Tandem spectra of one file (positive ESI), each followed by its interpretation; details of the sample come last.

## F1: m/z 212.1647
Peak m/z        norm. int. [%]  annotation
56.050          6               C3H6N+
62.051          4
67.055          13              C5H7+
79.054          6               C6H7+
79.896          6
81.070          14              C6H9+
93.070          10              C7H9+
95.085          9               C7H11+
95.930          5
103.051         5
107.049         100             C7H7O+
107.086         7               C8H11+
112.111         7               C7H14N+
130.122         5               C7H16NO+ (loss of C5H6O)
166.159         9               C11H20N+ (loss of CH2O2)
169.113         4
184.982         5
191.190         5
194.154         25              C12H20NO+ (loss of H2O)
212.164         15              C12H22NO2+ (precursor)
ID: Composition C12H22NO2+; not identified further. Estimated probability 1.00. RT = 3.3 min

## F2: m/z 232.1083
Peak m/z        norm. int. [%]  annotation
69.045          3
110.071         100             C5H8N3+
135.044         25              C8H7O2+ (loss of C4H7N3)
232.108         74              C12H14N3O2+ (precursor)
ID: C12H14N3O2+; most likely C12H13N3O2 as [M+H]+. No structure assigned. Likely class: Benzodioxoles. Estimated probability 0.98. RT = 3.4 min.
Structure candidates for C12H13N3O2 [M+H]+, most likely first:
  Preclathridine A, Cn1cc(Cc2ccc3c(c2)OCO3)nc1N, p=0.22
  4-(1,3-benzodioxol-5-ylmethyl)-5-methyl-1H-imidazol-2-amine, Cc1[nH]c(N)nc1Cc1ccc2c(c1)OCO2, p=0.22
  none of these, p=0.56

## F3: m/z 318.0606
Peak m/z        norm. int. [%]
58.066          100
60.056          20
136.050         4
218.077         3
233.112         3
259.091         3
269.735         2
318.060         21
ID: Not annotated. RT = 3.2 min

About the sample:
Source given for the study: environmental samples
Instrument: Q Exactive
Preparation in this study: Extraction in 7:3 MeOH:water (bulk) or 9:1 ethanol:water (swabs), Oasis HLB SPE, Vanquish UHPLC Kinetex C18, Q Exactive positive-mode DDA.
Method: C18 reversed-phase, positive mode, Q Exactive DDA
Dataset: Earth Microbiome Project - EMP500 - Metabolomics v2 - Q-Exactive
